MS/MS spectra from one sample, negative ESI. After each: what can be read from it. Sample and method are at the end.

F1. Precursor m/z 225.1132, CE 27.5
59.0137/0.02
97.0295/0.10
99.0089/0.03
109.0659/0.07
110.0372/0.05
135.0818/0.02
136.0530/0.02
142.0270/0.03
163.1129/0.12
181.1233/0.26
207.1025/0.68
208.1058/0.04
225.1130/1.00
Ion C12H17O4-, likely [M-H]- of C12H18O4; structure open.
Fragment ions: 97.0295 = C5H5O2- (loss of C7H12O2); 99.0089 = C4H3O3- (loss of C8H14O); 109.0659 = C7H9O- (loss of C5H8O3); 163.1129 = C11H15O- (loss of CH2O3); 181.1233 = C11H17O2- (loss of CO2); 207.1025 = C12H15O3- (loss of H2O); 225.1130 = precursor
Possible structures for C12H18O4 [M-H]- (probability): 7-(2-hydroxy-5-oxocyclopenten-1-yl)heptanoic acid, O=C(O)CCCCCCC1=C(O)CCC1=O 0.17; 6-(2-formyl-5-oxocyclopentyl)hexanoic acid, O=CC1CCC(=O)C1CCCCCC(=O)O 0.07; 7-(4-hydroxy-5-oxocyclopenten-1-yl)heptanoic acid, O=C(O)CCCCCCC1=CCC(O)C1=O 0.03; something else 0.73

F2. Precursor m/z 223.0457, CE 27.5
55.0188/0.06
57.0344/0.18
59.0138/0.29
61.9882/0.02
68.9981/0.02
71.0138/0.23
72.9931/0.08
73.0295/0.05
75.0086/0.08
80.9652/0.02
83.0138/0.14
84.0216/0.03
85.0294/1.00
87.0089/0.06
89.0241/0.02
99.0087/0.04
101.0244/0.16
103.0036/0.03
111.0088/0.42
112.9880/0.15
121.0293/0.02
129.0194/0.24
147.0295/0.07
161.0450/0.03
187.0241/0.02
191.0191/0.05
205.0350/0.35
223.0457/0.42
Ion C7H11O8-, likely [M-H]- of C7H12O8; structure open. Class: Organooxygen compounds.
Fragment ions: 55.0188 = C3H3O- (loss of C4H8O7); 57.0344 = C3H5O- (loss of C4H6O7); 59.0138 = C2H3O2- (loss of C5H8O6); 71.0138 = C3H3O2- (loss of C4H8O6); 72.9931 = C2HO3- (loss of C5H10O5); 73.0295 = C3H5O2- (loss of C4H6O6); 75.0086 = C2H3O3- (loss of C5H8O5); 83.0138 = C4H3O2- (loss of C3H8O6); 85.0294 = C4H5O2- (loss of C3H6O6); 87.0089 = C3H3O3- (loss of C4H8O5); 99.0087 = C4H3O3- (loss of C3H8O5); 101.0244 = C4H5O3- (loss of C3H6O5); 111.0088 = C5H3O3- (loss of C2H8O5); 112.9880 = C4HO4- (loss of C3H10O4); 129.0194 = C5H5O4- (loss of C2H6O4); 147.0295 = C5H7O5- (loss of C2H4O3); 205.0350 = C7H9O7- (loss of H2O); 223.0457 = precursor
Possible structures for C7H12O8 [M-H]- (probability): 2,3,5-trihydroxy-4-methoxyhexanedioic acid, COC(C(O)C(=O)O)C(O)C(O)C(=O)O 0.40; 2,3,5,6-tetrahydroxyheptanedioic acid, O=C(O)C(O)C(O)CC(O)C(O)C(=O)O 0.05; 2,3,4,5-tetrahydroxy-3-methylhexanedioic acid, CC(O)(C(O)C(=O)O)C(O)C(O)C(=O)O 0.04; 2,3,4,5-tetrahydroxy-2-methylhexanedioic acid, CC(O)(C(=O)O)C(O)C(O)C(O)C(=O)O 0.03; something else 0.48

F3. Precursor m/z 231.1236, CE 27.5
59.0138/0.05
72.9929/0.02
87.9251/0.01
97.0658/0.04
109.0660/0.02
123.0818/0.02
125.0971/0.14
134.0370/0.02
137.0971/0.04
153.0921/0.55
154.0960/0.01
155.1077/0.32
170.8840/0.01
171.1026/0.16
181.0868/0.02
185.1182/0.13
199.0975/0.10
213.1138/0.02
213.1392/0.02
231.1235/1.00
Composition C11H19O5-; not identified further.
Fragment ions: 59.0138 = C2H3O2- (loss of C9H16O3); 97.0658 = C6H9O- (loss of C5H10O4); 125.0971 = C8H13O- (loss of C3H6O4); 137.0971 = C9H13O- (loss of C2H6O4); 153.0921 = C9H13O2- (loss of C2H6O3); 155.1077 = C9H15O2- (loss of C2H4O3); 171.1026 = C9H15O3- (loss of C2H4O2); 181.0868 = C10H13O3- (loss of CH6O2); 185.1182 = C10H17O3- (loss of CH2O2); 199.0975 = C10H15O4- (loss of CH4O); 231.1235 = precursor

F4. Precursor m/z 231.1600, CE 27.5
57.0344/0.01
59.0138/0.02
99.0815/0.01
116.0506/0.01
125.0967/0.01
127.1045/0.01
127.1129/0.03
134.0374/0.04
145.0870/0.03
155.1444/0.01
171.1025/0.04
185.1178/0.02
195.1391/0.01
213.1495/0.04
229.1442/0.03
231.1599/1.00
Ion C12H23O4-, likely [M-H]- of C12H24O4; structure open.
Fragment ions: 57.0344 = C3H5O- (loss of C9H18O3); 59.0138 = C2H3O2- (loss of C10H20O2); 99.0815 = C6H11O- (loss of C6H12O3); 125.0967 = C8H13O- (loss of C4H10O3); 127.1129 = C8H15O- (loss of C4H8O3); 145.0870 = C7H13O3- (loss of C5H10O); 155.1444 = C10H19O- (loss of C2H4O3); 171.1025 = C9H15O3- (loss of C3H8O); 195.1391 = C12H19O2- (loss of 2 H2O); 213.1495 = C12H21O3- (loss of H2O); 231.1599 = precursor
Possible structures for C12H24O4 [M-H]- (probability): 9,10-dihydroxydodecanoic acid, CCC(O)C(O)CCCCCCCC(=O)O 0.22; O=C(O)CCCCCCCC(O)CCCO (in silico) 0.13; 9,11-dihydroxydodecanoic acid, CC(O)CC(O)CCCCCCCC(=O)O 0.08; something else 0.57

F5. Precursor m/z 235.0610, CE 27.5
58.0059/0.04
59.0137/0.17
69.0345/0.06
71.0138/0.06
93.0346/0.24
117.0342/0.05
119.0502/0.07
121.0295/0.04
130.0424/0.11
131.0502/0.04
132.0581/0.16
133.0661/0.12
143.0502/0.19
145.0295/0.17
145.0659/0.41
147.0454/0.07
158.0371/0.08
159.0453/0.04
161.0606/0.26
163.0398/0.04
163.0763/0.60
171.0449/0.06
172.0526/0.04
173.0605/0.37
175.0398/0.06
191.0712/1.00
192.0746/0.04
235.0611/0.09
Ion C12H11O5-, likely [M-H]- of C12H12O5; structure open.
Fragment ions: 59.0137 = C2H3O2- (loss of C10H8O3); 69.0345 = C4H5O- (loss of C8H6O4); 71.0138 = C3H3O2- (loss of C9H8O3); 93.0346 = C6H5O- (loss of C6H6O4); 117.0342 = C8H5O- (loss of C4H6O4); 119.0502 = C8H7O- (loss of C4H4O4); 121.0295 = C7H5O2- (loss of C5H6O3); 130.0424 = C9H6O-•; 132.0581 = C9H8O-•; 133.0661 = C9H9O- (loss of C3H2O4); 143.0502 = C10H7O- (loss of C2H4O4); 145.0295 = C9H5O2- (loss of C3H6O3); 145.0659 = C10H9O- (loss of C2H2O4); 147.0454 = C9H7O2- (loss of C3H4O3); 159.0453 = C10H7O2- (loss of C2H4O3); 161.0606 = C10H9O2- (loss of C2H2O3); 163.0763 = C10H11O2- (loss of C2O3); 171.0449 = C11H7O2- (loss of CH2O2 + H2O); 173.0605 = C11H9O2- (loss of CH2O3); 175.0398 = C10H7O3- (loss of C2H4O2); 191.0712 = C11H11O3- (loss of CO2); 235.0611 = precursor

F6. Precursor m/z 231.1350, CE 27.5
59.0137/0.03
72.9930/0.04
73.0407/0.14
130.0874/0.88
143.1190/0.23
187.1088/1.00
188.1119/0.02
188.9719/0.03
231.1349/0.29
Ion C10H19N2O4-, likely [M-H]- of C10H20N2O4; structure open. Class: Carboxylic acids and derivatives.
Fragment ions: 73.0407 = C2H5N2O- (loss of C8H14O3); 130.0874 = C6H12NO2- (loss of C4H7NO2); 143.1190 = C7H15N2O- (loss of C3H4O3); 187.1088 = C8H15N2O3- (loss of C2H4O); 231.1349 = precursor
Possible structures for C10H20N2O4 [M-H]- (probability): Threonylleucine, CC(C)CC(NC(=O)C(N)C(C)O)C(=O)O 0.30; Thr-Ile, CCC(C)C(NC(=O)C(N)C(C)O)C(=O)O 0.20; something else 0.50

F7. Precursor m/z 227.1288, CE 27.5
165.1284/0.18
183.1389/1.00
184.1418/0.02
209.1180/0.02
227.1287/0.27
Composition C12H19O4-; not identified further. Class: Fatty Acyls.
Fragment ions: 165.1284 = C11H17O- (loss of CH2O3); 183.1389 = C11H19O2- (loss of CO2); 227.1287 = precursor

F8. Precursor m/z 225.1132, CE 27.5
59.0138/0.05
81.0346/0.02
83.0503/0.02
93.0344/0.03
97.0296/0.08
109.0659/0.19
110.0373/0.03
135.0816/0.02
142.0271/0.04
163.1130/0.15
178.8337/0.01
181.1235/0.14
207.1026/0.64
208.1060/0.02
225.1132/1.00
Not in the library, but it fragments like 5-(4-methyl-5-oxo-2H-furan-3-yl)pentanoic acid (CC1=C(CCCCC(=O)O)COC1=O) offset by +28.0313 = +C2H4. Likely C12H18O4, observed as [M-H]-. The formula is firmer than the structure.
Fragment ions: 59.0138 = C2H3O2- (loss of C10H14O2); 81.0346 = C5H5O- (loss of C7H12O3); 83.0503 = C5H7O- (loss of C7H10O3); 97.0296 = C5H5O2- (loss of C7H12O2); 109.0659 = C7H9O- (loss of C5H8O3); 135.0816 = C9H11O- (loss of C3H6O3); 163.1130 = C11H15O- (loss of CH2O3); 181.1235 = C11H17O2- (loss of CO2); 207.1026 = C12H15O3- (loss of H2O); 225.1132 = precursor

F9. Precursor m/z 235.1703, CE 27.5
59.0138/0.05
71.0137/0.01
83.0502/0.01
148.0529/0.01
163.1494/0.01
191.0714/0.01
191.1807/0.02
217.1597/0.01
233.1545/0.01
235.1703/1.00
Composition C15H23O2-; not identified further. Class: Fatty Acyls.
Fragment ions: 59.0138 = C2H3O2- (loss of C13H20); 71.0137 = C3H3O2- (loss of C12H20); 83.0502 = C5H7O- (loss of C10H16O); 163.1494 = C12H19- (loss of C3H4O2); 191.1807 = C14H23- (loss of CO2); 217.1597 = C15H21O- (loss of H2O); 235.1703 = precursor

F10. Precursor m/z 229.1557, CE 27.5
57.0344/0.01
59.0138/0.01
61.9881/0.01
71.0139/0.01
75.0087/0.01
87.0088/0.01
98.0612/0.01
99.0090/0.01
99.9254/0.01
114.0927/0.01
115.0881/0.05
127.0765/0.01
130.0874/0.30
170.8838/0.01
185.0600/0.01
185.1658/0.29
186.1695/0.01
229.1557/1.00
Ion C11H21N2O3-, likely [M-H]- of C11H22N2O3; structure open. Class: Carboxylic acids and derivatives.
Fragment ions: 115.0881 = C5H11N2O- (loss of C6H10O2); 130.0874 = C6H12NO2- (loss of C5H9NO); 185.1658 = C10H21N2O- (loss of CO2); 229.1557 = precursor
Possible structures for C11H22N2O3 [M-H]- (probability): Valylleucine, CC(C)CC(NC(=O)C(N)C(C)C)C(=O)O 0.19; ValylIsoleucine, CCC(C)C(NC(=O)C(N)C(C)C)C(=O)O 0.10; something else 0.71

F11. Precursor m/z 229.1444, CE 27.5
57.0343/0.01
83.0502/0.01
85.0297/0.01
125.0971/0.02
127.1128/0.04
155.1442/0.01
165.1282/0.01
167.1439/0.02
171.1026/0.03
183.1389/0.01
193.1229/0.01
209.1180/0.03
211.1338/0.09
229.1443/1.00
Composition C12H21O4-; not identified further.
Fragment ions: 57.0343 = C3H5O- (loss of C9H16O3); 83.0502 = C5H7O- (loss of C7H14O3); 85.0297 = C4H5O2- (loss of C8H16O2); 125.0971 = C8H13O- (loss of C4H8O3); 127.1128 = C8H15O- (loss of C4H6O3); 155.1442 = C10H19O- (loss of C2H2O3); 165.1282 = C11H17O- (loss of CH2O2 + H2O); 167.1439 = C11H19O- (loss of CH2O3); 171.1026 = C9H15O3- (loss of C3H6O); 183.1389 = C11H19O2- (loss of CH2O2); 211.1338 = C12H19O3- (loss of H2O); 229.1443 = precursor

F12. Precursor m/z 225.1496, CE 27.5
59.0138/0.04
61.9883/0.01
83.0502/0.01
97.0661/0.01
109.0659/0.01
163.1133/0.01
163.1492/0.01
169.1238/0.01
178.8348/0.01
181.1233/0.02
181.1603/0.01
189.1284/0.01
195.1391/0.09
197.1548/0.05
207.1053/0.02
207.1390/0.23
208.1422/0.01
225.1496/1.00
Ion C13H21O3-, likely [M-H]- of C13H22O3; structure open. Class: Fatty Acyls.
Fragment ions: 59.0138 = C2H3O2- (loss of C11H18O); 83.0502 = C5H7O- (loss of C8H14O2); 109.0659 = C7H9O- (loss of C6H12O2); 163.1492 = C12H19- (loss of CH2O3); 181.1233 = C11H17O2- (loss of C2H4O); 195.1391 = C12H19O2- (loss of CH2O); 197.1548 = C12H21O2- (loss of CO); 207.1390 = C13H19O2- (loss of H2O); 225.1496 = precursor

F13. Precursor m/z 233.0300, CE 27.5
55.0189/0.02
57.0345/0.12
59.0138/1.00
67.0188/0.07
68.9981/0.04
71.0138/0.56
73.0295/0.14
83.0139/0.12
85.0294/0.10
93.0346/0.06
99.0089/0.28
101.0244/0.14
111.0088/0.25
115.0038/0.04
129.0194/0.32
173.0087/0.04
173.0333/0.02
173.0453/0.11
Ion C8H9O8-, likely [M-H]- of C8H10O8; structure open.
Fragment ions: 57.0345 = C3H5O- (loss of C5H4O7); 59.0138 = C2H3O2- (loss of C6H6O6); 67.0188 = C4H3O- (loss of C4H6O7); 68.9981 = C3HO2- (loss of C5H8O6); 71.0138 = C3H3O2- (loss of C5H6O6); 73.0295 = C3H5O2- (loss of C5H4O6); 83.0139 = C4H3O2- (loss of C4H6O6); 85.0294 = C4H5O2- (loss of C4H4O6); 93.0346 = C6H5O- (loss of C2H4O7); 99.0089 = C4H3O3- (loss of C4H6O5); 101.0244 = C4H5O3- (loss of C4H4O5); 111.0088 = C5H3O3- (loss of C3H6O5); 129.0194 = C5H5O4- (loss of C3H4O4); 173.0087 = C6H5O6- (loss of C2H4O2)

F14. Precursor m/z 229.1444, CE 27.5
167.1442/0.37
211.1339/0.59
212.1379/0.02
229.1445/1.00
Composition C12H21O4-; not identified further. Class: Fatty Acyls.
Fragment ions: 167.1442 = C11H19O- (loss of CH2O3); 211.1339 = C12H19O3- (loss of H2O); 229.1445 = precursor

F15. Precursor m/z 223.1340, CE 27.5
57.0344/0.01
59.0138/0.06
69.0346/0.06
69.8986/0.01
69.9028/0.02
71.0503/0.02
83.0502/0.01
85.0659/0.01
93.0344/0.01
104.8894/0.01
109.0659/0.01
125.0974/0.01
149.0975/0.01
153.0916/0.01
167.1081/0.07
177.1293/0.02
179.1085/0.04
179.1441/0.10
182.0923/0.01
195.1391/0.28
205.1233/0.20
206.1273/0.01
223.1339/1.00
Composition C13H19O3-; not identified further. Class: Fatty Acyls.
Fragment ions: 59.0138 = C2H3O2- (loss of C11H16O); 69.0346 = C4H5O- (loss of C9H14O2); 71.0503 = C4H7O- (loss of C9H12O2); 85.0659 = C5H9O- (loss of C8H10O2); 109.0659 = C7H9O- (loss of C6H10O2); 149.0975 = C10H13O- (loss of C3H6O2); 167.1081 = C10H15O2- (loss of C3H4O); 177.1293 = C12H17O- (loss of CH2O2); 179.1085 = C11H15O2- (loss of C2H4O); 179.1441 = C12H19O- (loss of CO2); 195.1391 = C12H19O2- (loss of CO); 205.1233 = C13H17O2- (loss of H2O); 223.1339 = precursor

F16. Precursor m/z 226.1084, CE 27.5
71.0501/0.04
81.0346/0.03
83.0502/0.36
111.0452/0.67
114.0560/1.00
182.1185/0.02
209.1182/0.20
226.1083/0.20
Composition C11H16NO4-; not identified further. Class: Carboxylic acids and derivatives.
Fragment ions: 71.0501 = C4H7O- (loss of C7H9NO3); 83.0502 = C5H7O- (loss of C6H9NO3); 111.0452 = C6H7O2- (loss of C5H9NO2); 114.0560 = C5H8NO2- (loss of C6H8O2); 226.1083 = precursor

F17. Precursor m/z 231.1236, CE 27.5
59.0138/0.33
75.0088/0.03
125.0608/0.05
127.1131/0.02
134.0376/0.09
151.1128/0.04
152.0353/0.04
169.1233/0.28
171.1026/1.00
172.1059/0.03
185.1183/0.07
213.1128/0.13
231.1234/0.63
Composition C11H19O5-; not identified further. Class: Hydroxy acids and derivatives.
Fragment ions: 59.0138 = C2H3O2- (loss of C9H16O3); 125.0608 = C7H9O2- (loss of C4H10O3); 151.1128 = C10H15O- (loss of CH4O4); 169.1233 = C10H17O2- (loss of CH2O3); 171.1026 = C9H15O3- (loss of C2H4O2); 185.1183 = C10H17O3- (loss of CH2O2); 231.1234 = precursor

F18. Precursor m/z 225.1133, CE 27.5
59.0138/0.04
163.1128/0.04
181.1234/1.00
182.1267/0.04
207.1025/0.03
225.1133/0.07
Ion C12H17O4-, likely [M-H]- of C12H18O4; structure open.
Fragment ions: 59.0138 = C2H3O2- (loss of C10H14O2); 163.1128 = C11H15O- (loss of CH2O3); 181.1234 = C11H17O2- (loss of CO2); 225.1133 = precursor

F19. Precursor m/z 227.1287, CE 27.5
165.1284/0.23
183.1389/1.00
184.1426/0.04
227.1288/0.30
Composition C12H19O4-; not identified further. Class: Fatty Acyls.
Fragment ions: 165.1284 = C11H17O- (loss of CH2O3); 183.1389 = C11H19O2- (loss of CO2); 227.1288 = precursor

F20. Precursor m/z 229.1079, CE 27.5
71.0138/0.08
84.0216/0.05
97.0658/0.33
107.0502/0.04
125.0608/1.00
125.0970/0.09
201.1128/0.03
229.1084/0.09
Composition C11H17O5-; not identified further.
Fragment ions: 71.0138 = C3H3O2- (loss of C8H14O3); 97.0658 = C6H9O- (loss of C5H8O4); 125.0608 = C7H9O2- (loss of C4H8O3); 125.0970 = C8H13O- (loss of C3H4O4); 229.1084 = precursor

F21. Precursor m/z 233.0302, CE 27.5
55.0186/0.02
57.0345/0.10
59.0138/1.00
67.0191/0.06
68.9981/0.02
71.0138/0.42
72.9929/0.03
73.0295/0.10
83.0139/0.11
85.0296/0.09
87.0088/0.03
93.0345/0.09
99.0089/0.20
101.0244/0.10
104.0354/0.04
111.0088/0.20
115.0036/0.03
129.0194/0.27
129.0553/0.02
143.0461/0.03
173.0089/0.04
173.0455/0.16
Ion C8H9O8-, likely [M-H]- of C8H10O8; structure open.
Fragment ions: 57.0345 = C3H5O- (loss of C5H4O7); 59.0138 = C2H3O2- (loss of C6H6O6); 67.0191 = C4H3O- (loss of C4H6O7); 71.0138 = C3H3O2- (loss of C5H6O6); 73.0295 = C3H5O2- (loss of C5H4O6); 83.0139 = C4H3O2- (loss of C4H6O6); 85.0296 = C4H5O2- (loss of C4H4O6); 93.0345 = C6H5O- (loss of C2H4O7); 99.0089 = C4H3O3- (loss of C4H6O5); 101.0244 = C4H5O3- (loss of C4H4O5); 111.0088 = C5H3O3- (loss of C3H6O5); 129.0194 = C5H5O4- (loss of C3H4O4)

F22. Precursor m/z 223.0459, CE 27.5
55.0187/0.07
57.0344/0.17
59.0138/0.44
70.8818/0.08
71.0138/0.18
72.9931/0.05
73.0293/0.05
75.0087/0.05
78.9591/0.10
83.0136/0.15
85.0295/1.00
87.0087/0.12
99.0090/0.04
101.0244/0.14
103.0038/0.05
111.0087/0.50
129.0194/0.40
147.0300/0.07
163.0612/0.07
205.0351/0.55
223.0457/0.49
Ion C7H11O8-, likely [M-H]- of C7H12O8; structure open. Class: Organooxygen compounds.
Fragment ions: 55.0187 = C3H3O- (loss of C4H8O7); 57.0344 = C3H5O- (loss of C4H6O7); 59.0138 = C2H3O2- (loss of C5H8O6); 71.0138 = C3H3O2- (loss of C4H8O6); 72.9931 = C2HO3- (loss of C5H10O5); 73.0293 = C3H5O2- (loss of C4H6O6); 75.0087 = C2H3O3- (loss of C5H8O5); 83.0136 = C4H3O2- (loss of C3H8O6); 85.0295 = C4H5O2- (loss of C3H6O6); 87.0087 = C3H3O3- (loss of C4H8O5); 101.0244 = C4H5O3- (loss of C3H6O5); 103.0038 = C3H3O4- (loss of C4H8O4); 111.0087 = C5H3O3- (loss of C2H8O5); 129.0194 = C5H5O4- (loss of C2H6O4); 147.0300 = C5H7O5- (loss of C2H4O3); 205.0351 = C7H9O7- (loss of H2O); 223.0457 = precursor
Possible structures for C7H12O8 [M-H]- (probability): 2,3,5-trihydroxy-4-methoxyhexanedioic acid, COC(C(O)C(=O)O)C(O)C(O)C(=O)O 0.40; 2,3,5,6-tetrahydroxyheptanedioic acid, O=C(O)C(O)C(O)CC(O)C(O)C(=O)O 0.05; 2,3,4,5-tetrahydroxy-3-methylhexanedioic acid, CC(O)(C(O)C(=O)O)C(O)C(O)C(=O)O 0.04; 2,3,4,5-tetrahydroxy-2-methylhexanedioic acid, CC(O)(C(=O)O)C(O)C(O)C(O)C(=O)O 0.03; something else 0.48

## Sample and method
Organism listed for the study: Broussonetia papyrifera
Instrument: Q Exactive
Study: Reference metabolome of Broussonetia papyrifera, several tissues, redundant spectra removed
